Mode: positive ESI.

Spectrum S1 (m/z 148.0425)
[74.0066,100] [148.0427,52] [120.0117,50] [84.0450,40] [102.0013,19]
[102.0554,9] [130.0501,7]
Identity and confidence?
Fragments: 120.0117 C3H6NO2S+, 74.0066 C2H4NS+. Composition C5H10NO2S+; not identified further. Class: Carboxylic acids and derivatives. Confidence 0.94. RT = 0.4 min

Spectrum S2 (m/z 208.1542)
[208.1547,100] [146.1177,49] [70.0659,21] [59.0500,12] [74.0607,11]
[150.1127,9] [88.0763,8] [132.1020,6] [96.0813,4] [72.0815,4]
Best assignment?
Composition C9H22NO4+; not identified further. Confidence 1.00. RT = 0.4 min.
Candidates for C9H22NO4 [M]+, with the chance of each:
- tris(2-hydroxyethyl)-(2-hydroxypropyl)azanium, CC(O)C[N+](CCO)(CCO)CCO 0.19
- something else 0.81

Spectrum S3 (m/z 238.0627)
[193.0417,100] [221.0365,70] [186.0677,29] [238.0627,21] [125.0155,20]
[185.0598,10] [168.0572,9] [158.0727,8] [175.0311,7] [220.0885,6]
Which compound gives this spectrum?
Composition C12H13ClNO2+; not identified further. Confidence 0.95. RT = 2.1 min

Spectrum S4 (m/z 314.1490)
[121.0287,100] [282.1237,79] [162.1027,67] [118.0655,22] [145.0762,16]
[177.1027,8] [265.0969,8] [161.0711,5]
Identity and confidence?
Composition C17H20N3O3+; not identified further. Confidence 0.92. RT = 2.3 min

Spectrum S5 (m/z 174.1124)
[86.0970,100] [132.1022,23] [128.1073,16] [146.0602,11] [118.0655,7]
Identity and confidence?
Assigned ions: 132.1022 C6H14NO2+, 86.0970 C5H12N+. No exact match. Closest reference: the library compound, CCCC(NC(C)=O)C(=O)O ([M+H]+ 160.0968), shifted by +14.0157 (+CH2). That gives C8H15NO3 ([M+H]+). Most simply one more CH2 (methylated form or homolog), position undetermined. The link is tentative. RT = 2.3 min

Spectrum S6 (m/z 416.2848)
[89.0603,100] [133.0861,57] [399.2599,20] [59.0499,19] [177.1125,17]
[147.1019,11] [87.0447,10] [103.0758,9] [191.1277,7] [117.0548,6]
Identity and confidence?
Fragments: 399.2599 C18H39O9+, 133.0861 C6H13O3+, 89.0603 C4H9O2+, 59.0499 C3H7O+. Likely formula C18H38O9 ([M+NH4]+, ion C18H42NO9+). Confidence 0.98. RT = 2.3 min.
Candidates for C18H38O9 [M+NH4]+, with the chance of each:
- CC(O)COC(C)COCCOCCOCCOCCOCCOCCO (in silico) 0.13
- COCCOCCOCCOCCOCCOCCOCCOCCCO 0.05
- COCCOCCOCCOCCOCCOCCOCCOCCOC 0.05
- CC(CO)OCC(C)OCCOCCOCCOCCOCCOCCO (in silico) 0.03
- something else 0.74

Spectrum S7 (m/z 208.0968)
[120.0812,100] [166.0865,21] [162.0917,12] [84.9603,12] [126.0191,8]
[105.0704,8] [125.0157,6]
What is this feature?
N-acetylphenylalanine, C11H13NO3, [M+H]+, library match (level 2). SMILES CC(=O)NC(Cc1ccccc1)C(=O)O. Compound class: Organic acids and derivatives > Carboxylic acids and derivatives. RT = 2.4 min

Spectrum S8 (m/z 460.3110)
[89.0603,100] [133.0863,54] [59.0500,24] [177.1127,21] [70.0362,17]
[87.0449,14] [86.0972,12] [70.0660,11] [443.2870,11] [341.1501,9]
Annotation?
Likely formula C20H42O10 ([M+NH4]+, ion C20H46NO10+). Class: Organooxygen compounds. Confidence 0.94. RT = 2.4 min.
Candidates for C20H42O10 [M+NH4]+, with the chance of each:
- CC(O)COC(C)COCCOCCOCCOCCOCCOCCOCCO (in silico) 0.09
- CC(CO)OCC(C)OCCOCCOCCOCCOCCOCCOCCO (in silico) 0.06
- something else 0.85

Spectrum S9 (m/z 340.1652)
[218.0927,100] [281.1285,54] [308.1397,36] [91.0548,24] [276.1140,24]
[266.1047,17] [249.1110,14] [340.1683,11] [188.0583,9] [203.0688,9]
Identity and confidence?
Peaks explained: 308.1397 C18H18N3O2+, 281.1285 C17H17N2O2+, 218.0927 C11H12N3O2+, 91.0548 C7H7+. Ion formula probably C19H22N3O3+. Confidence 0.69. RT = 2.4 min

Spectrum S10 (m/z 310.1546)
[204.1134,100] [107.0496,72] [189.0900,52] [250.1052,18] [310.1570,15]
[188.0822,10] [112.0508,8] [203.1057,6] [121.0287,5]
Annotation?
Likely formula C18H19N3O2 ([M+H]+, ion C18H20N3O2+). Confidence 0.87. RT = 2.4 min

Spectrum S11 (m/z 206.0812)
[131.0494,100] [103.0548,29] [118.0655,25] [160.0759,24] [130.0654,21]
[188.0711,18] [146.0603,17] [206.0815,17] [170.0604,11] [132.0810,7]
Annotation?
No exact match. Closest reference: Konbamidin, O=C(O)CNC(Cc1c[nH]c2ccccc12)C(=O)O ([M+H]+ 263.1026), shifted by -57.0215 (-C2H3NO). Ion C11H12NO3+, neutral C11H11NO3. Treat the relationship as a lead only. RT = 2.4 min

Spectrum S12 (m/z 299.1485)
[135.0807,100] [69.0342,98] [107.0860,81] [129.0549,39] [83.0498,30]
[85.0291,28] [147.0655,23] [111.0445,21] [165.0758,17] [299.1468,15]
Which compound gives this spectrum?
Likely formula C15H22O6 ([M+H]+, ion C15H23O6+). Confidence 0.98. RT = 2.4 min.
Candidates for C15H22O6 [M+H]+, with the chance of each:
- Cc1ccc(C2OCC(O)C(C(O)C(O)CO)O2)cc1C 0.14
- Cc1ccc(C2OC(CO)C(O)C(C(O)CO)O2)cc1C 0.11
- Cc1ccc(C2OCC(O)C(C(O)C(O)CO)O2)c(C)c1 0.05
- something else 0.70

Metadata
Sample origin: Mus musculus
Mass spectrometer: Q Exactive Plus
Treatment: uninfected control
Health: healthy
Material: plasma
Extract: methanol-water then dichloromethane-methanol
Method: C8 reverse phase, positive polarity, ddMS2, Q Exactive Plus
Latitude and longitude as deposited: 35.19 N, 97.44 W
Study: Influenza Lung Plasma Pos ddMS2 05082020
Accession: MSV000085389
